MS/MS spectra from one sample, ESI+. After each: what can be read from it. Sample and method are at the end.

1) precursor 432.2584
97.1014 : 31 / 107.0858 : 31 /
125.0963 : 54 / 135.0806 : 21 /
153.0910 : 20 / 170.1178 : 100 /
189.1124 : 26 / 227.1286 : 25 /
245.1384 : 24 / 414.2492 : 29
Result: Ion C21H38NO8+, likely [M+H]+ of C21H37NO8; structure open. Retention 3.9 min.
Peak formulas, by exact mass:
97.1014 C7H13+
107.0858 C8H11+
153.0910 C9H13O2+
170.1178 C9H16NO2+
189.1124 C9H17O4+
227.1286 C12H19O4+
245.1384 C12H21O5+ (C9H17NO3 lost)
414.2492 C21H36NO7+ (H2O lost)

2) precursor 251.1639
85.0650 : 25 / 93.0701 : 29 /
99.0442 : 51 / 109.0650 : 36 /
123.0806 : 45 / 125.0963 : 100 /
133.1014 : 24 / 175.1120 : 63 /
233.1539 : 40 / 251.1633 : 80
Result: Ion formula C15H23O3+; adduct and structure open. Retention 3.9 min.
Peak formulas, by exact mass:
85.0650 C5H9O+ (C10H14O2 lost)
93.0701 C7H9+ (C8H14O3 lost)
99.0442 C5H7O2+ (C10H16O lost)
109.0650 C7H9O+ (C8H14O2 lost)
133.1014 C10H13+ (C5H10O3 lost)
175.1120 C12H15O+ (C3H8O2 lost)
233.1539 C15H21O2+ (H2O lost)
251.1633 C15H23O3+ (precursor)

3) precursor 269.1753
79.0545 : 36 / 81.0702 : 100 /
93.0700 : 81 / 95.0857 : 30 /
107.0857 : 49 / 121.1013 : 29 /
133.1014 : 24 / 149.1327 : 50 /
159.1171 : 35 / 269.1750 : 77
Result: Ion formula C15H25O4+; adduct and structure open. Retention 4.0 min.
Peak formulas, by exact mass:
79.0545 C6H7+ (C9H18O4 lost)
81.0702 C6H9+ (C9H16O4 lost)
93.0700 C7H9+ (C8H16O4 lost)
95.0857 C7H11+ (C8H14O4 lost)
107.0857 C8H11+ (C7H14O4 lost)
121.1013 C9H13+ (C6H12O4 lost)
133.1014 C10H13+ (C5H12O4 lost)
149.1327 C11H17+ (C4H8O4 lost)
159.1171 C12H15+ (C3H10O4 lost)
269.1750 C15H25O4+ (precursor)

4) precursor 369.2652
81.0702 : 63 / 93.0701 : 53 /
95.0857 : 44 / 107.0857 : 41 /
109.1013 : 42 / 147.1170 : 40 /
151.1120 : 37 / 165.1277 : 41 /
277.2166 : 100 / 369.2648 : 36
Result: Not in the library, but it fragments like MG 18:2 offset by +13.9793 = +O -H2. 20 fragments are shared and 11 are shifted. That gives C21H36O5 ([M+H]+). The scaffold is a hypothesis. Retention 4.0 min.
Peak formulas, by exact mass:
81.0702 C6H9+
93.0701 C7H9+
95.0857 C7H11+
107.0857 C8H11+
109.1013 C8H13+
147.1170 C11H15+
151.1120 C10H15O+
165.1277 C11H17O+
277.2166 C18H29O2+ (C3H8O3 lost)
369.2648 C21H37O5+ (precursor)

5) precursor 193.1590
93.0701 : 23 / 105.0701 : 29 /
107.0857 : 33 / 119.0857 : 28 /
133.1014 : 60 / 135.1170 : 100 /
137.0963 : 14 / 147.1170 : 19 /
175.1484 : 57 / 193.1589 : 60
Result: Ion formula C13H21O+; adduct and structure open. Retention 4.0 min.
Peak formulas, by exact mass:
93.0701 C7H9+ (C6H12O lost)
105.0701 C8H9+ (C5H12O lost)
107.0857 C8H11+ (C5H10O lost)
119.0857 C9H11+ (C4H10O lost)
133.1014 C10H13+ (C3H8O lost)
135.1170 C10H15+ (C3H6O lost)
137.0963 C9H13O+ (C4H8 lost)
147.1170 C11H15+ (C2H6O lost)
175.1484 C13H19+ (H2O lost)
193.1589 C13H21O+ (precursor)

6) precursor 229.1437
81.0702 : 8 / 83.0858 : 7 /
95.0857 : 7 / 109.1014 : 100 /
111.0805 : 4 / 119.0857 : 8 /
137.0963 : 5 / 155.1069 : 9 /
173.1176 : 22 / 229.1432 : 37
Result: Ion C12H21O4+, likely [M+H]+ of C12H20O4; structure open. Retention 4.0 min.
Peak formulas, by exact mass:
81.0702 C6H9+ (C6H12O4 lost)
83.0858 C6H11+ (C6H10O4 lost)
95.0857 C7H11+ (C5H10O4 lost)
109.1014 C8H13+ (C4H8O4 lost)
111.0805 C7H11O+ (C5H10O3 lost)
119.0857 C9H11+ (C3H10O4 lost)
137.0963 C9H13O+ (C3H8O3 lost)
155.1069 C9H15O2+ (C3H6O2 lost)
173.1176 C9H17O3+ (C3H4O lost)
229.1432 C12H21O4+ (precursor)

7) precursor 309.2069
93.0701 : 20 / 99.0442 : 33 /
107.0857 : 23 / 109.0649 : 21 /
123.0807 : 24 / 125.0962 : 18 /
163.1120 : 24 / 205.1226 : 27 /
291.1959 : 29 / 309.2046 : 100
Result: Unknown. Retention 4.0 min.

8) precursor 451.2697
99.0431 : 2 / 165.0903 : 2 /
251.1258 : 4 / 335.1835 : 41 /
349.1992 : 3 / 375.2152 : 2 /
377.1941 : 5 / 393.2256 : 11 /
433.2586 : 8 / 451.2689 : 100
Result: No annotation. Retention 4.0 min.

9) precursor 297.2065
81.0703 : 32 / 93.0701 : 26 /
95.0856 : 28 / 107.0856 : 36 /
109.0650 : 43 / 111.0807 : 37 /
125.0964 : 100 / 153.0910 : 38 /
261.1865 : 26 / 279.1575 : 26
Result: Ion formula probably C17H29O4+. Retention 4.0 min.
Peak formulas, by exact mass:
81.0703 C6H9+
93.0701 C7H9+
95.0856 C7H11+
107.0856 C8H11+ (C9H18O4 lost)
109.0650 C7H9O+ (C10H20O3 lost)
111.0807 C7H11O+ (C10H18O3 lost)
153.0910 C9H13O2+ (C8H16O2 lost)

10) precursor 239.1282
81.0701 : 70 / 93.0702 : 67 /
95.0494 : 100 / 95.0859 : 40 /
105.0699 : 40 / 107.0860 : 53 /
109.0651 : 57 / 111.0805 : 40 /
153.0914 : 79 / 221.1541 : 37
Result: Ion formula C13H19O4+; adduct and structure open. Retention 4.0 min.
Peak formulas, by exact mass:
81.0701 C6H9+ (C7H10O4 lost)
93.0702 C7H9+ (C6H10O4 lost)
95.0494 C6H7O+ (C7H12O3 lost)
95.0859 C7H11+ (C6H8O4 lost)
105.0699 C8H9+ (C5H10O4 lost)
107.0860 C8H11+ (C5H8O4 lost)
109.0651 C7H9O+ (C6H10O3 lost)
111.0805 C7H11O+ (C6H8O3 lost)
153.0914 C9H13O2+ (C4H6O2 lost)

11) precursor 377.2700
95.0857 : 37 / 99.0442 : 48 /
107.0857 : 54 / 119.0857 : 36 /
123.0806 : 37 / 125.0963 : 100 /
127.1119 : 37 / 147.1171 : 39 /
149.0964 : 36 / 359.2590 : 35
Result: Ion formula probably C23H37O4+. This ion alone may not settle the call. Retention 4.0 min.
Peak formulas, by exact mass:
95.0857 C7H11+
99.0442 C5H7O2+
107.0857 C8H11+
119.0857 C9H11+
127.1119 C8H15O+
147.1171 C11H15+
149.0964 C10H13O+
359.2590 C23H35O3+ (H2O lost)

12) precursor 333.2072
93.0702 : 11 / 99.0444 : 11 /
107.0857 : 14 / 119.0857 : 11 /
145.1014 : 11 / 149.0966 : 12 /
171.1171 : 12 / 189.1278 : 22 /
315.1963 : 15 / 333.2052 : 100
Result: Ion formula C20H29O4+; adduct and structure open. Retention 4.0 min.
Peak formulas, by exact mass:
93.0702 C7H9+
99.0444 C5H7O2+
107.0857 C8H11+
119.0857 C9H11+
145.1014 C11H13+ (C9H16O4 lost)
149.0966 C10H13O+ (C10H16O3 lost)
171.1171 C13H15+ (C7H14O4 lost)
189.1278 C13H17O+ (C7H12O3 lost)
315.1963 C20H27O3+ (H2O lost)
333.2052 C20H29O4+ (precursor)

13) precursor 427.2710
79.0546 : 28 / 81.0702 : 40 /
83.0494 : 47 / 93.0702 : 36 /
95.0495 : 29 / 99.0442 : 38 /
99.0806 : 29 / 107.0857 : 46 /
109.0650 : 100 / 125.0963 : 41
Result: Ion C23H39O7+; neutral C23H38O7, RDBE 5; structure open. Retention 4.1 min.
Peak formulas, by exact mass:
79.0546 C6H7+
81.0702 C6H9+
83.0494 C5H7O+
93.0702 C7H9+
95.0495 C6H7O+
99.0442 C5H7O2+
99.0806 C6H11O+
107.0857 C8H11+
109.0650 C7H9O+

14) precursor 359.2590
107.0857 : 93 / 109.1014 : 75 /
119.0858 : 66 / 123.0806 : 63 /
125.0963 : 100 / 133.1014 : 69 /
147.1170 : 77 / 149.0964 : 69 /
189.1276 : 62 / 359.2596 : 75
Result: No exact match. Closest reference: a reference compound, CC(C(=O)O)C1CCC2(C)C3C(=O)C=C4C(CCC(=O)C4(C)C)C3(C)CCC12C ([M+H]+ 401.2686), shifted by -42.0106 (-C2H2O). 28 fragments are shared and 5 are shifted. Formula C23H34O3, [M+H]+. The scaffold is a hypothesis. May be an in-source fragment of scan 11. Retention 4.1 min.
Peak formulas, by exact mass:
107.0857 C8H11+
109.1014 C8H13+
119.0858 C9H11+
133.1014 C10H13+
147.1170 C11H15+
149.0964 C10H13O+
189.1276 C13H17O+ (C10H18O2 lost)
359.2596 C23H35O3+ (precursor)

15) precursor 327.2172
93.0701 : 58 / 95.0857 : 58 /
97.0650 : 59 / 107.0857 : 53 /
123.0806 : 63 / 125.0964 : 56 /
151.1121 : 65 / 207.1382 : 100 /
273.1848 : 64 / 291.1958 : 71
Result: Ion C18H31O5+, likely [M+H]+ of C18H30O5; structure open. Retention 4.1 min.
Peak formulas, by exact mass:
93.0701 C7H9+
95.0857 C7H11+
97.0650 C6H9O+
107.0857 C8H11+
151.1121 C10H15O+ (C8H16O4 lost)
207.1382 C13H19O2+ (C5H12O3 lost)
273.1848 C18H25O2+ (3 H2O lost)
291.1958 C18H27O3+ (2 H2O lost)

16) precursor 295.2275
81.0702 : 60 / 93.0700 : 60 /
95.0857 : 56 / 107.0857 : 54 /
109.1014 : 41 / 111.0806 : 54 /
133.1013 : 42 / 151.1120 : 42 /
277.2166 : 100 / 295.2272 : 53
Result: Ion formula C18H31O3+; adduct and structure open. Retention 4.1 min.
Peak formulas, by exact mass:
81.0702 C6H9+
93.0700 C7H9+
95.0857 C7H11+
107.0857 C8H11+ (C10H20O3 lost)
109.1014 C8H13+ (C10H18O3 lost)
111.0806 C7H11O+ (C11H20O2 lost)
133.1013 C10H13+ (C8H18O3 lost)
151.1120 C10H15O+ (C8H16O2 lost)
277.2166 C18H29O2+ (H2O lost)
295.2272 C18H31O3+ (precursor)

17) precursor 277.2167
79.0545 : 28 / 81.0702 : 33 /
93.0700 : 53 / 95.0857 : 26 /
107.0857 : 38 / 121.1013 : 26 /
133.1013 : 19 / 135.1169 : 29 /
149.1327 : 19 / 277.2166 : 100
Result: Ion formula C18H29O2+; adduct and structure open. Retention 4.1 min.
Peak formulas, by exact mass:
79.0545 C6H7+ (C12H22O2 lost)
81.0702 C6H9+ (C12H20O2 lost)
93.0700 C7H9+ (C11H20O2 lost)
95.0857 C7H11+ (C11H18O2 lost)
107.0857 C8H11+ (C10H18O2 lost)
121.1013 C9H13+ (C9H16O2 lost)
133.1013 C10H13+ (C8H16O2 lost)
135.1169 C10H15+ (C8H14O2 lost)
149.1327 C11H17+ (C7H12O2 lost)
277.2166 C18H29O2+ (precursor)

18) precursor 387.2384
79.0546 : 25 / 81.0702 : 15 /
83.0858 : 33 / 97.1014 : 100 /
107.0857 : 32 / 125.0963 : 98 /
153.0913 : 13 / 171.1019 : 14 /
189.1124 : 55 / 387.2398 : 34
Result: Ion formula C20H35O7+; adduct and structure open. Retention 4.1 min.
Peak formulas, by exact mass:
79.0546 C6H7+
81.0702 C6H9+
83.0858 C6H11+
97.1014 C7H13+
107.0857 C8H11+
153.0913 C9H13O2+
171.1019 C9H15O3+
189.1124 C9H17O4+ (C11H18O3 lost)
387.2398 C20H35O7+ (precursor)

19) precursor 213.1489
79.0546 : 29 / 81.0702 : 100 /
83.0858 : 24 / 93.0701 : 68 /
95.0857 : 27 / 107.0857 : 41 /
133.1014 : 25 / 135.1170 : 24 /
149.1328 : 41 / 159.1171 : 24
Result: Ion formula C12H21O3+; adduct and structure open. Retention 4.2 min.
Peak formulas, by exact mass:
79.0546 C6H7+ (C6H14O3 lost)
81.0702 C6H9+ (C6H12O3 lost)
83.0858 C6H11+ (C6H10O3 lost)
93.0701 C7H9+ (C5H12O3 lost)
95.0857 C7H11+ (C5H10O3 lost)
107.0857 C8H11+ (C4H10O3 lost)
133.1014 C10H13+ (C2H8O3 lost)
135.1170 C10H15+ (C2H6O3 lost)
149.1328 C11H17+ (CH2O2 + H2O lost)
159.1171 C12H15+ (3 H2O lost)

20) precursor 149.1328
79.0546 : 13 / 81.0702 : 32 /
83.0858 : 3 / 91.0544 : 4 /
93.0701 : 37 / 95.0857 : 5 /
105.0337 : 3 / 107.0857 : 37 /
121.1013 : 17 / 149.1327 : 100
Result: Ion formula C11H17+; adduct and structure open. Retention 4.2 min.
Peak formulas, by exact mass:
79.0546 C6H7+ (C5H10 lost)
81.0702 C6H9+ (C5H8 lost)
83.0858 C6H11+ (C5H6 lost)
91.0544 C7H7+ (C4H10 lost)
93.0701 C7H9+ (C4H8 lost)
95.0857 C7H11+ (C4H6 lost)
107.0857 C8H11+ (C3H6 lost)
121.1013 C9H13+ (C2H4 lost)
149.1327 C11H17+ (precursor)

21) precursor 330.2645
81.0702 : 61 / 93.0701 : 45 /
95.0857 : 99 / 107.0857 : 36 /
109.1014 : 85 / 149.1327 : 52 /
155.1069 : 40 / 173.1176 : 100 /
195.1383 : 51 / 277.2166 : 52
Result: Ion formula C18H36NO4+; adduct and structure open. Retention 4.2 min.
Peak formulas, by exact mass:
81.0702 C6H9+
93.0701 C7H9+
95.0857 C7H11+
107.0857 C8H11+
109.1014 C8H13+
149.1327 C11H17+ (C7H19NO4 lost)
155.1069 C9H15O2+ (C9H21NO2 lost)
173.1176 C9H17O3+ (C9H19NO lost)
277.2166 C18H29O2+ (2 H2O + NH3 lost)

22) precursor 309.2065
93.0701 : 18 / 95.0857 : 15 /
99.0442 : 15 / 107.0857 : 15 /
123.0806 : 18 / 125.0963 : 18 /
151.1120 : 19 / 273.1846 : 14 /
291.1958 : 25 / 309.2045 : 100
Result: Unknown. Retention 4.2 min.

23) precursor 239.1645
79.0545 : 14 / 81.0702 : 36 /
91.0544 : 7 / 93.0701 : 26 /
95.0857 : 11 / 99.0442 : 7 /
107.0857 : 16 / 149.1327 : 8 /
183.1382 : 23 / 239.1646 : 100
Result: Ion formula C14H23O3+; adduct and structure open. Retention 4.2 min.
Peak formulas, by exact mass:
79.0545 C6H7+ (C8H16O3 lost)
81.0702 C6H9+ (C8H14O3 lost)
91.0544 C7H7+ (C7H16O3 lost)
93.0701 C7H9+ (C7H14O3 lost)
95.0857 C7H11+ (C7H12O3 lost)
99.0442 C5H7O2+ (C9H16O lost)
107.0857 C8H11+ (C6H12O3 lost)
149.1327 C11H17+ (C3H6O3 lost)
183.1382 C11H19O2+ (C3H4O lost)
239.1646 C14H23O3+ (precursor)

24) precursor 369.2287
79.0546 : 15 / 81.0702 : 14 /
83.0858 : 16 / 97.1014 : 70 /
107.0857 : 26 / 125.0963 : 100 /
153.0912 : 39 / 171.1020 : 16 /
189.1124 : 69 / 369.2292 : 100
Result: Ion formula C20H33O6+; adduct and structure open. Retention 4.2 min.
Peak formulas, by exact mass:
79.0546 C6H7+
81.0702 C6H9+
83.0858 C6H11+
97.1014 C7H13+
107.0857 C8H11+
153.0912 C9H13O2+
171.1020 C9H15O3+ (C11H18O3 lost)
189.1124 C9H17O4+ (C11H16O2 lost)
369.2292 C20H33O6+ (precursor)

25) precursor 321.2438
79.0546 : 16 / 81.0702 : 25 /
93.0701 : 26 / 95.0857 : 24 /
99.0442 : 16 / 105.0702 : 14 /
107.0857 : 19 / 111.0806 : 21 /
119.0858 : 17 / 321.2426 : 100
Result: Ion formula C20H33O3+; adduct and structure open. Retention 4.2 min.
Peak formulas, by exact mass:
79.0546 C6H7+
81.0702 C6H9+
93.0701 C7H9+
95.0857 C7H11+
99.0442 C5H7O2+
105.0702 C8H9+
107.0857 C8H11+
111.0806 C7H11O+
119.0858 C9H11+
321.2426 C20H33O3+ (precursor)

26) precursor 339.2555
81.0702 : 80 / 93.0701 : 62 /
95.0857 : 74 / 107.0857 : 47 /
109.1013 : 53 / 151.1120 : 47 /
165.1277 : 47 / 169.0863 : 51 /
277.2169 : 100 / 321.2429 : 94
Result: Ion C20H35O4+, likely [M+H]+ of C20H34O4; structure open. Retention 4.2 min.
Peak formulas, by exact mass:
81.0702 C6H9+
93.0701 C7H9+
95.0857 C7H11+
107.0857 C8H11+
109.1013 C8H13+
151.1120 C10H15O+ (C10H20O3 lost)
165.1277 C11H17O+ (C9H18O3 lost)
169.0863 C9H13O3+ (C11H22O lost)
277.2169 C18H29O2+ (C2H6O2 lost)
321.2429 C20H33O3+ (H2O lost)

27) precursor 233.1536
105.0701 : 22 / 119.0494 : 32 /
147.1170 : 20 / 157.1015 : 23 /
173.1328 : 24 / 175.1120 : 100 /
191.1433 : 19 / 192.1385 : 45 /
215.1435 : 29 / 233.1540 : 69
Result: Ion formula C15H21O2+; adduct and structure open. Retention 4.2 min.
Peak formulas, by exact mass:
105.0701 C8H9+ (C7H12O2 lost)
119.0494 C8H7O+ (C7H14O lost)
147.1170 C11H15+ (C4H6O2 lost)
157.1015 C12H13+ (C3H8O2 lost)
173.1328 C13H17+ (C2H4O2 lost)
175.1120 C12H15O+ (C3H6O lost)
191.1433 C13H19O+ (C2H2O lost)
215.1435 C15H19O+ (H2O lost)
233.1540 C15H21O2+ (precursor)

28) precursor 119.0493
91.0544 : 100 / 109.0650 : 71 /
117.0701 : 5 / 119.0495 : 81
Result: Ion formula C8H7O+; adduct and structure open. Retention 4.2 min.
Peak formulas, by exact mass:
91.0544 C7H7+ (CO lost)
119.0495 C8H7O+ (precursor)

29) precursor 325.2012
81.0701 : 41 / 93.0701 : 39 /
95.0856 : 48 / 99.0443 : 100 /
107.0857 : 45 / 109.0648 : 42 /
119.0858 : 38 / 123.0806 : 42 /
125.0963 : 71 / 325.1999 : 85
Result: Ion formula C18H29O5+; adduct and structure open. Retention 4.2 min.
Peak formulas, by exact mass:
81.0701 C6H9+
93.0701 C7H9+
95.0856 C7H11+
99.0443 C5H7O2+
107.0857 C8H11+
109.0648 C7H9O+
119.0858 C9H11+
325.1999 C18H29O5+ (precursor)

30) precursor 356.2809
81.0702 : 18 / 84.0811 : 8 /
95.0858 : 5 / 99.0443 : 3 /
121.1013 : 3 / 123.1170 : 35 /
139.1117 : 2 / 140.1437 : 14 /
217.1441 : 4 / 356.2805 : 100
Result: Ion formula C20H38NO4+; adduct and structure open. Class: Fatty Acyls. Retention 4.2 min.
Peak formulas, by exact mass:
81.0702 C6H9+
84.0811 C5H10N+
95.0858 C7H11+
99.0443 C5H7O2+
121.1013 C9H13+
123.1170 C9H15+
139.1117 C9H15O+
140.1437 C9H18N+
217.1441 C11H21O4+ (C9H17N lost)
356.2805 C20H38NO4+ (precursor)

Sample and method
Source given for the study: Homo sapiens
Instrument: Q Exactive
Extract: ethanol
Material: surface swab
Setting: house
Data set: Homechem LCMS data
